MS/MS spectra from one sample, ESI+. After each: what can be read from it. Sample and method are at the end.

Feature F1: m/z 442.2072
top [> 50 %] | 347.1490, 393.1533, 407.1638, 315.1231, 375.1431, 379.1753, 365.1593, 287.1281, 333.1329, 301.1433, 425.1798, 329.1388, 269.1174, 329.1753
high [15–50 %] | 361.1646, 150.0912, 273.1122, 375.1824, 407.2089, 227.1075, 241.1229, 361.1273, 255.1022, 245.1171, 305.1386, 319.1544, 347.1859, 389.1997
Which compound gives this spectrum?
The ion is C21H32NO9+. Eluted at 7.7 min.
Peak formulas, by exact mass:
150.0912: C9H12NO+
227.1075: C15H15O2+
241.1229: C16H17O2+
245.1171: C15H17O3+
301.1433: C18H21O4+
305.1386: C17H21O5+
315.1231: C18H19O5+
319.1544: C18H23O5+
329.1388: C19H21O5+
329.1753: C20H25O4+
347.1490: C19H23O6+
347.1859: C20H27O5+
361.1646: C20H25O6+
379.1753: C20H27O7+

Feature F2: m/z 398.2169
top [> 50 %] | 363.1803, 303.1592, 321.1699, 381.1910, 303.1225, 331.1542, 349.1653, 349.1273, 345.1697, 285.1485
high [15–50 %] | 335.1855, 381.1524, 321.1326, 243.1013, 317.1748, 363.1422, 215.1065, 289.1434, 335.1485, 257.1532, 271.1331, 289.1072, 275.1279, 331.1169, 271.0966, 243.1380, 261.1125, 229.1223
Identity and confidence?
Likely formula C20H28O7 ([M+NH4]+, ion C20H32NO7+). Eluted at 7.7 min.
Peak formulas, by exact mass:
215.1065: C14H15O2+
271.1331: C17H19O3+
285.1485: C18H21O3+
289.1434: C17H21O4+
303.1592: C18H23O4+
317.1748: C19H25O4+
321.1699: C18H25O5+
331.1542: C19H23O5+
335.1855: C19H27O5+
345.1697: C20H25O5+
349.1653: C19H25O6+
363.1803: C20H27O6+
381.1910: C20H29O7+

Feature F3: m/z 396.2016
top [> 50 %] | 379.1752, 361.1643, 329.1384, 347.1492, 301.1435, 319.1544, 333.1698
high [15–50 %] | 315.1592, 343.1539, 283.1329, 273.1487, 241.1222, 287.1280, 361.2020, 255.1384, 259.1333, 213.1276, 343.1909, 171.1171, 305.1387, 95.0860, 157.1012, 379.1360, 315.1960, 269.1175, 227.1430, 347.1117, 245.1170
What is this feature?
Likely formula C20H26O7 ([M+NH4]+, ion C20H30NO7+). Eluted at 7.7 min.
Peak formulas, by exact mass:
95.0860: C7H11+
157.1012: C12H13+
171.1171: C13H15+
213.1276: C15H17O+
227.1430: C16H19O+
245.1170: C15H17O3+
255.1384: C17H19O2+
259.1333: C16H19O3+
269.1175: C17H17O3+
273.1487: C17H21O3+
283.1329: C18H19O3+
287.1280: C17H19O4+
301.1435: C18H21O4+
305.1387: C17H21O5+
315.1592: C19H23O4+
319.1544: C18H23O5+
329.1384: C19H21O5+
333.1698: C19H25O5+
343.1539: C20H23O5+
347.1492: C19H23O6+
379.1752: C20H27O7+

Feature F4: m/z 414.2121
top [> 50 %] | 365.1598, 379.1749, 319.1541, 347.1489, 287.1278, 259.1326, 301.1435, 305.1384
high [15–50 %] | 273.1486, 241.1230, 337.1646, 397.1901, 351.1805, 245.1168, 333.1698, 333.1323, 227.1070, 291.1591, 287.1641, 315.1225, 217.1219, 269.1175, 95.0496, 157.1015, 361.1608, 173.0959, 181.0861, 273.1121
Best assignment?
Likely formula C20H28O8 ([M+NH4]+, ion C20H32NO8+). Eluted at 7.9 min.
Peak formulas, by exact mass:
95.0496: C6H7O+
157.1015: C12H13+
173.0959: C12H13O+
181.0861: C10H13O3+
217.1219: C14H17O2+
227.1070: C15H15O2+
269.1175: C17H17O3+
273.1486: C17H21O3+
287.1278: C17H19O4+
287.1641: C18H23O3+
291.1591: C17H23O4+
301.1435: C18H21O4+
305.1384: C17H21O5+
319.1541: C18H23O5+
333.1698: C19H25O5+
337.1646: C18H25O6+
347.1489: C19H23O6+
351.1805: C19H27O6+
365.1598: C19H25O7+

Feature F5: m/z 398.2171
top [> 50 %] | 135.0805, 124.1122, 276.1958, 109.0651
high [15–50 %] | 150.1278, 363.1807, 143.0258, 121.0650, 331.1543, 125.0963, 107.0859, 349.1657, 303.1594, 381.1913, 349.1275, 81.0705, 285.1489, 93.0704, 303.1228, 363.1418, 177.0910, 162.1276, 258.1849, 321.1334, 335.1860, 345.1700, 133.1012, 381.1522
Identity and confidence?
The ion is C20H32NO7+. Eluted at 7.9 min.
Peak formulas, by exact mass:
81.0705: C6H9+
93.0704: C7H9+
107.0859: C8H11+
109.0651: C7H9O+
121.0650: C8H9O+
125.0963: C8H13O+
133.1012: C10H13+
135.0805: C9H11O+
150.1278: C10H16N+
162.1276: C11H16N+
177.0910: C11H13O2+
276.1958: C17H26NO2+
285.1489: C18H21O3+
303.1228: C17H19O5+
303.1594: C18H23O4+
321.1334: C17H21O6+
331.1543: C19H23O5+
335.1860: C19H27O5+
345.1700: C20H25O5+
349.1657: C19H25O6+
363.1807: C20H27O6+
381.1913: C20H29O7+

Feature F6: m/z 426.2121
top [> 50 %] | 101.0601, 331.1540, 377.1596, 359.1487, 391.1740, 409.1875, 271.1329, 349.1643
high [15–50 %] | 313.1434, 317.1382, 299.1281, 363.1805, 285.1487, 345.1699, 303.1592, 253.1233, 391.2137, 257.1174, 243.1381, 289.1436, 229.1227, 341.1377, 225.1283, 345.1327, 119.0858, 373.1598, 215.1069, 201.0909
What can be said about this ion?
Likely formula C21H28O8 ([M+NH4]+, ion C21H32NO8+). Eluted at 8.0 min.
Peak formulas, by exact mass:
101.0601: C5H9O2+
119.0858: C9H11+
201.0909: C13H13O2+
215.1069: C14H15O2+
225.1283: C16H17O+
229.1227: C15H17O2+
243.1381: C16H19O2+
285.1487: C18H21O3+
289.1436: C17H21O4+
299.1281: C18H19O4+
303.1592: C18H23O4+
313.1434: C19H21O4+
317.1382: C18H21O5+
331.1540: C19H23O5+
345.1699: C20H25O5+
363.1805: C20H27O6+
377.1596: C20H25O7+
409.1875: C21H29O8+

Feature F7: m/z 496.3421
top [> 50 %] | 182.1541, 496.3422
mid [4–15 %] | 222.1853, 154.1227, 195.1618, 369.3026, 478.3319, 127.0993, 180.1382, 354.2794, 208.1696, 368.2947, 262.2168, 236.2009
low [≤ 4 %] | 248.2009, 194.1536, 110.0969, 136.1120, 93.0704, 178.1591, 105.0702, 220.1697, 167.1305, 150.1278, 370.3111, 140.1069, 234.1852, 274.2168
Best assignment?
The ion is C31H46NO4+. Eluted at 8.1 min.
Peak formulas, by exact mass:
154.1227: C9H16NO+
180.1382: C11H18NO+
182.1541: C11H20NO+
208.1696: C13H22NO+
222.1853: C14H24NO+
236.2009: C15H26NO+
262.2168: C17H28NO+
354.2794: C24H36NO+
368.2947: C25H38NO+
478.3319: C31H44NO3+
496.3422: C31H46NO4+ precursor

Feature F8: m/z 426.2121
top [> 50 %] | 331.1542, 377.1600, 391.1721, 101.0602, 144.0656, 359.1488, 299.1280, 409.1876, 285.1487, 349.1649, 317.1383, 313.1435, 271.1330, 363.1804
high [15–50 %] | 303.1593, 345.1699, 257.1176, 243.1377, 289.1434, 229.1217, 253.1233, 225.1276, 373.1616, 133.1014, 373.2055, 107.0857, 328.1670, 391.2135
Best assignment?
The ion is C21H32NO8+. Eluted at 8.1 min.
Peak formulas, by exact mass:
101.0602: C5H9O2+
107.0857: C8H11+
133.1014: C10H13+
225.1276: C16H17O+
243.1377: C16H19O2+
285.1487: C18H21O3+
289.1434: C17H21O4+
299.1280: C18H19O4+
303.1593: C18H23O4+
313.1435: C19H21O4+
317.1383: C18H21O5+
328.1670: C20H24O4+•
331.1542: C19H23O5+
345.1699: C20H25O5+
349.1649: C19H25O6+
359.1488: C20H23O6+
363.1804: C20H27O6+
377.1600: C20H25O7+
409.1876: C21H29O8+

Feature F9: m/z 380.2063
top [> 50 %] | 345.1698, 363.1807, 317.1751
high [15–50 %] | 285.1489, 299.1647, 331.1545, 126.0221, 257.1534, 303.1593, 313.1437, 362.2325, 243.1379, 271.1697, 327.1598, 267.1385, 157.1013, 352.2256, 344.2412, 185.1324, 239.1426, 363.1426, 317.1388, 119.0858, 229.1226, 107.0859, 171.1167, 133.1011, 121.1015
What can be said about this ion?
Likely formula C20H26O6 ([M+NH4]+, ion C20H30NO6+). Eluted at 8.1 min.
Peak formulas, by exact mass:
107.0859: C8H11+
119.0858: C9H11+
121.1015: C9H13+
133.1011: C10H13+
157.1013: C12H13+
171.1167: C13H15+
185.1324: C14H17+
229.1226: C15H17O2+
243.1379: C16H19O2+
257.1534: C17H21O2+
267.1385: C18H19O2+
271.1697: C18H23O2+
285.1489: C18H21O3+
299.1647: C19H23O3+
303.1593: C18H23O4+
313.1437: C19H21O4+
317.1388: C18H21O5+
317.1751: C19H25O4+
327.1598: C20H23O4+
331.1545: C19H23O5+
345.1698: C20H25O5+
363.1807: C20H27O6+

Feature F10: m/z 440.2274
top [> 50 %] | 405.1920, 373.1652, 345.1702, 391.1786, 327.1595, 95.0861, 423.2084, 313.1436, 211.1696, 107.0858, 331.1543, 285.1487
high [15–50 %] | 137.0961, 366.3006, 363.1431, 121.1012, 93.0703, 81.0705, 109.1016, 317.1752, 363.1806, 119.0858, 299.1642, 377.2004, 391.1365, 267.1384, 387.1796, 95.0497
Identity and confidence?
Likely formula C22H30O8 ([M+NH4]+, ion C22H34NO8+). Eluted at 8.1 min.
Peak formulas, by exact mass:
81.0705: C6H9+
93.0703: C7H9+
95.0497: C6H7O+
95.0861: C7H11+
107.0858: C8H11+
109.1016: C8H13+
119.0858: C9H11+
121.1012: C9H13+
137.0961: C9H13O+
211.1696: C13H23O2+
299.1642: C19H23O3+
313.1436: C19H21O4+
317.1752: C19H25O4+
327.1595: C20H23O4+
331.1543: C19H23O5+
345.1702: C20H25O5+
363.1806: C20H27O6+
373.1652: C21H25O6+
405.1920: C22H29O7+

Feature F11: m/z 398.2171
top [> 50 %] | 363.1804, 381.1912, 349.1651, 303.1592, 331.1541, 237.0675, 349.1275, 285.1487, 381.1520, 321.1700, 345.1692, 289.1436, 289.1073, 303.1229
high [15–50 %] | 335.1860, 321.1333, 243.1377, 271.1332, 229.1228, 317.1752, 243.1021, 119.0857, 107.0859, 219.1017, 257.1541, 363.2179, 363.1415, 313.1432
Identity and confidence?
The ion is C20H32NO7+. Eluted at 8.1 min.
Peak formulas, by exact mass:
107.0859: C8H11+
119.0857: C9H11+
219.1017: C13H15O3+
257.1541: C17H21O2+
271.1332: C17H19O3+
285.1487: C18H21O3+
289.1436: C17H21O4+
303.1229: C17H19O5+
303.1592: C18H23O4+
317.1752: C19H25O4+
321.1333: C17H21O6+
321.1700: C18H25O5+
331.1541: C19H23O5+
335.1860: C19H27O5+
349.1651: C19H25O6+
363.1804: C20H27O6+
381.1912: C20H29O7+

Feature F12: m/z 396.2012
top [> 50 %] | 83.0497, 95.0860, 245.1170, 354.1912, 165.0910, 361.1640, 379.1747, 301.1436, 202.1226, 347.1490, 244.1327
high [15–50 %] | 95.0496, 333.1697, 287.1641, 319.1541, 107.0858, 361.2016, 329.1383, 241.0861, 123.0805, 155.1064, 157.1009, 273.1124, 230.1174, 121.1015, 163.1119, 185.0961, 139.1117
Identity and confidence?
The ion is C20H30NO7+. Eluted at 8.2 min.
Peak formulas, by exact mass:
83.0497: C5H7O+
95.0496: C6H7O+
95.0860: C7H11+
107.0858: C8H11+
121.1015: C9H13+
123.0805: C8H11O+
139.1117: C9H15O+
155.1064: C9H15O2+
157.1009: C12H13+
163.1119: C11H15O+
165.0910: C10H13O2+
185.0961: C13H13O+
202.1226: C13H16NO+
230.1174: C14H16NO2+
245.1170: C15H17O3+
287.1641: C18H23O3+
301.1436: C18H21O4+
319.1541: C18H23O5+
329.1383: C19H21O5+
333.1697: C19H25O5+
347.1490: C19H23O6+
354.1912: C18H28NO6+

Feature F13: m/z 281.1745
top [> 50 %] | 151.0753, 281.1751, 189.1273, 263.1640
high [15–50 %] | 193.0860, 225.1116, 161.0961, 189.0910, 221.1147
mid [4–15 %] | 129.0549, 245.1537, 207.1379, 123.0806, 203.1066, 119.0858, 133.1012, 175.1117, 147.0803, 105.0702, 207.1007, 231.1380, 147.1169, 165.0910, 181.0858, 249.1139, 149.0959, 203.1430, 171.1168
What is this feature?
Likely formula C16H24O4 ([M+H]+, ion C16H25O4+). Eluted at 8.3 min.
Peak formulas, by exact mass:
105.0702: C8H9+
119.0858: C9H11+
123.0806: C8H11O+
129.0549: C6H9O3+
133.1012: C10H13+
147.0803: C10H11O+
147.1169: C11H15+
149.0959: C10H13O+
151.0753: C9H11O2+
161.0961: C11H13O+
165.0910: C10H13O2+
171.1168: C13H15+
175.1117: C12H15O+
181.0858: C10H13O3+
189.1273: C13H17O+
193.0860: C11H13O3+
203.1066: C13H15O2+
203.1430: C14H19O+
207.1379: C13H19O2+
231.1380: C15H19O2+
245.1537: C16H21O2+
263.1640: C16H23O3+
281.1751: C16H25O4+ precursor

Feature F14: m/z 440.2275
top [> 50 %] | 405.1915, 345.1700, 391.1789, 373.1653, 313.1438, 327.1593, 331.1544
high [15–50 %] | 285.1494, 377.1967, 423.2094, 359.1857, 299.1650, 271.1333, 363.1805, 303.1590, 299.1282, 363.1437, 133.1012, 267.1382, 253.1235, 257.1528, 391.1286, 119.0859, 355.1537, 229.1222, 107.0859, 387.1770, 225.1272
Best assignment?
Likely formula C22H30O8 ([M+NH4]+, ion C22H34NO8+). Eluted at 8.3 min.
Peak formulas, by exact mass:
107.0859: C8H11+
119.0859: C9H11+
133.1012: C10H13+
225.1272: C16H17O+
229.1222: C15H17O2+
299.1650: C19H23O3+
303.1590: C18H23O4+
313.1438: C19H21O4+
327.1593: C20H23O4+
331.1544: C19H23O5+
345.1700: C20H25O5+
359.1857: C21H27O5+
363.1437: C19H23O7+
363.1805: C20H27O6+
373.1653: C21H25O6+
377.1967: C21H29O6+
405.1915: C22H29O7+

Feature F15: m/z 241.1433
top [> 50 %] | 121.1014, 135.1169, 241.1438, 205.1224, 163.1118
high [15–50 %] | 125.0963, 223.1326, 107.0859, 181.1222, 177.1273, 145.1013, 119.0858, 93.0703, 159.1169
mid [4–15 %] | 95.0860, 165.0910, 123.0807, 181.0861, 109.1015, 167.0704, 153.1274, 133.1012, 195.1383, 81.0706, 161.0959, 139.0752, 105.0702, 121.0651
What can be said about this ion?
Likely formula C13H20O4 ([M+H]+, ion C13H21O4+). Eluted at 8.3 min.
Peak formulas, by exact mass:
81.0706: C6H9+
93.0703: C7H9+
95.0860: C7H11+
105.0702: C8H9+
107.0859: C8H11+
109.1015: C8H13+
119.0858: C9H11+
121.0651: C8H9O+
121.1014: C9H13+
123.0807: C8H11O+
125.0963: C8H13O+
133.1012: C10H13+
135.1169: C10H15+
139.0752: C8H11O2+
145.1013: C11H13+
153.1274: C10H17O+
159.1169: C12H15+
161.0959: C11H13O+
163.1118: C11H15O+
165.0910: C10H13O2+
167.0704: C9H11O3+
177.1273: C12H17O+
181.0861: C10H13O3+
181.1222: C11H17O2+
195.1383: C12H19O2+
205.1224: C13H17O2+
223.1326: C13H19O3+
241.1438: C13H21O4+ precursor

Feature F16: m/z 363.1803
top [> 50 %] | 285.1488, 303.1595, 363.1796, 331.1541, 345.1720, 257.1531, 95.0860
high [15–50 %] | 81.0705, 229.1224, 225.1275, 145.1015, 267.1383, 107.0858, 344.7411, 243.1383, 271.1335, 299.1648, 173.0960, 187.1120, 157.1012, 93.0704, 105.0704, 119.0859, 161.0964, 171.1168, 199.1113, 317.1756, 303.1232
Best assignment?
The ion is C20H27O6+. Eluted at 8.3 min.
Peak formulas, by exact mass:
81.0705: C6H9+
93.0704: C7H9+
95.0860: C7H11+
105.0704: C8H9+
107.0858: C8H11+
119.0859: C9H11+
145.1015: C11H13+
157.1012: C12H13+
161.0964: C11H13O+
171.1168: C13H15+
173.0960: C12H13O+
187.1120: C13H15O+
199.1113: C14H15O+
225.1275: C16H17O+
229.1224: C15H17O2+
243.1383: C16H19O2+
267.1383: C18H19O2+
271.1335: C17H19O3+
285.1488: C18H21O3+
299.1648: C19H23O3+
303.1232: C17H19O5+
303.1595: C18H23O4+
317.1756: C19H25O4+
331.1541: C19H23O5+
363.1796: C20H27O6+ precursor

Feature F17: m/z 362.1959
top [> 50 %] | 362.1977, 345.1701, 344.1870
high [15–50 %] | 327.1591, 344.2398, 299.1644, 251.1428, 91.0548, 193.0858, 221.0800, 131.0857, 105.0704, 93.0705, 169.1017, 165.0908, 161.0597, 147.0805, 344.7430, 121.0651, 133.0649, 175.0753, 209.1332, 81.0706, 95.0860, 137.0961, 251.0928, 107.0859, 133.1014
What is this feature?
The ion is C20H28NO5+. Eluted at 8.4 min.
Peak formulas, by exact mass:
81.0706: C6H9+
91.0548: C7H7+
93.0705: C7H9+
95.0860: C7H11+
105.0704: C8H9+
107.0859: C8H11+
121.0651: C8H9O+
131.0857: C10H11+
133.0649: C9H9O+
133.1014: C10H13+
137.0961: C9H13O+
147.0805: C10H11O+
161.0597: C10H9O2+
165.0908: C10H13O2+
169.1017: C13H13+
175.0753: C11H11O2+
193.0858: C11H13O3+
209.1332: C16H17+
251.0928: C13H15O5+
251.1428: C18H19O+
299.1644: C19H23O3+
327.1591: C20H23O4+
344.1870: C20H26NO4+
345.1701: C20H25O5+
362.1977: C20H28NO5+ precursor

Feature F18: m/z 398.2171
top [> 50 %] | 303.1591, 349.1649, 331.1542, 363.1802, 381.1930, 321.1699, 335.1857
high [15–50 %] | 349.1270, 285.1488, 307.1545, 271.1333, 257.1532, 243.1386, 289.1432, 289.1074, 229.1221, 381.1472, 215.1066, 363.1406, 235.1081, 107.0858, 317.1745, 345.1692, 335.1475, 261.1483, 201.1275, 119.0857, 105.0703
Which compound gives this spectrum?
Likely formula C20H28O7 ([M+NH4]+, ion C20H32NO7+). Eluted at 8.5 min.
Peak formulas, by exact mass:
105.0703: C8H9+
107.0858: C8H11+
119.0857: C9H11+
201.1275: C14H17O+
215.1066: C14H15O2+
261.1483: C16H21O3+
271.1333: C17H19O3+
285.1488: C18H21O3+
303.1591: C18H23O4+
307.1545: C17H23O5+
321.1699: C18H25O5+
331.1542: C19H23O5+
335.1857: C19H27O5+
349.1649: C19H25O6+
363.1802: C20H27O6+
381.1930: C20H29O7+

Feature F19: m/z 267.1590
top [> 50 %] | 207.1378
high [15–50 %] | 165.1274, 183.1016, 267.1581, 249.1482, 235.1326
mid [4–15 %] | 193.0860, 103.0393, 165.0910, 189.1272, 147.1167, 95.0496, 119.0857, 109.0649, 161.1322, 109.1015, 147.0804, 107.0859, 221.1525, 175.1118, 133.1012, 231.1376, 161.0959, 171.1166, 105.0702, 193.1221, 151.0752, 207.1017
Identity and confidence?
The ion is C15H23O4+. Eluted at 8.5 min.
Peak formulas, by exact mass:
95.0496: C6H7O+
103.0393: C4H7O3+
105.0702: C8H9+
107.0859: C8H11+
109.0649: C7H9O+
109.1015: C8H13+
119.0857: C9H11+
133.1012: C10H13+
147.0804: C10H11O+
147.1167: C11H15+
151.0752: C9H11O2+
161.0959: C11H13O+
161.1322: C12H17+
165.0910: C10H13O2+
165.1274: C11H17O+
171.1166: C13H15+
175.1118: C12H15O+
183.1016: C10H15O3+
189.1272: C13H17O+
193.0860: C11H13O3+
193.1221: C12H17O2+
207.1017: C12H15O3+
207.1378: C13H19O2+
231.1376: C15H19O2+
235.1326: C14H19O3+
267.1581: C15H23O4+ precursor

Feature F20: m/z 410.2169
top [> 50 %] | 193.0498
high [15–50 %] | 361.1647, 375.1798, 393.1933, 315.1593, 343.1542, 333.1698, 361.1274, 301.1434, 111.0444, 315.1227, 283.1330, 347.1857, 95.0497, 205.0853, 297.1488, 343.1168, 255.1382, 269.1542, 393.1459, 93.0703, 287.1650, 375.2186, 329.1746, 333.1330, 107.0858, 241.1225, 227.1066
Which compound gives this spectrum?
Likely formula C21H28O7 ([M+NH4]+, ion C21H32NO7+). Eluted at 8.5 min.
Peak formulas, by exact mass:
93.0703: C7H9+
95.0497: C6H7O+
107.0858: C8H11+
111.0444: C6H7O2+
193.0498: C10H9O4+
269.1542: C18H21O2+
283.1330: C18H19O3+
287.1650: C18H23O3+
297.1488: C19H21O3+
301.1434: C18H21O4+
315.1227: C18H19O5+
315.1593: C19H23O4+
329.1746: C20H25O4+
333.1698: C19H25O5+
343.1542: C20H23O5+
347.1857: C20H27O5+
361.1647: C20H25O6+

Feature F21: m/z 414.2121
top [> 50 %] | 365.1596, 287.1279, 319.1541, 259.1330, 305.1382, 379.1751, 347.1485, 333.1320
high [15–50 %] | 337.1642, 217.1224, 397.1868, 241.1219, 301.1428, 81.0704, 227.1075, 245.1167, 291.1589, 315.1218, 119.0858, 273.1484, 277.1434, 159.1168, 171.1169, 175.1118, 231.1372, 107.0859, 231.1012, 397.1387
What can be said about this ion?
Likely formula C20H28O8 ([M+NH4]+, ion C20H32NO8+). Eluted at 8.5 min.
Peak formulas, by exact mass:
81.0704: C6H9+
107.0859: C8H11+
119.0858: C9H11+
159.1168: C12H15+
171.1169: C13H15+
175.1118: C12H15O+
217.1224: C14H17O2+
227.1075: C15H15O2+
273.1484: C17H21O3+
277.1434: C16H21O4+
287.1279: C17H19O4+
291.1589: C17H23O4+
305.1382: C17H21O5+
319.1541: C18H23O5+
365.1596: C19H25O7+
379.1751: C20H27O7+
397.1868: C20H29O8+

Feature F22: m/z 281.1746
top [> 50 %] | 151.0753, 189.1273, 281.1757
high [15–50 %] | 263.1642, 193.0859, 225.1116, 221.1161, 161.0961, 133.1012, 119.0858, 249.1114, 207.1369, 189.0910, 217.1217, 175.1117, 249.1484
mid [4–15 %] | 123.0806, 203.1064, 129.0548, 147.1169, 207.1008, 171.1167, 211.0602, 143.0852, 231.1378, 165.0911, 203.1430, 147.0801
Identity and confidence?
Likely formula C16H24O4 ([M+H]+, ion C16H25O4+). Eluted at 8.5 min.
Peak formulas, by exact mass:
119.0858: C9H11+
123.0806: C8H11O+
129.0548: C6H9O3+
133.1012: C10H13+
143.0852: C11H11+
147.0801: C10H11O+
147.1169: C11H15+
151.0753: C9H11O2+
161.0961: C11H13O+
165.0911: C10H13O2+
171.1167: C13H15+
175.1117: C12H15O+
189.1273: C13H17O+
193.0859: C11H13O3+
203.1064: C13H15O2+
203.1430: C14H19O+
231.1378: C15H19O2+
249.1484: C15H21O3+
263.1642: C16H23O3+
281.1757: C16H25O4+ precursor

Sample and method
Source given for the study: environmental samples
Mass spectrometer: Q Exactive
Run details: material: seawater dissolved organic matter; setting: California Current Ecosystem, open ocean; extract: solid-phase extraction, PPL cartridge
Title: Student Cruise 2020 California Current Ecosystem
Tags: DOM, Ocean, CCE
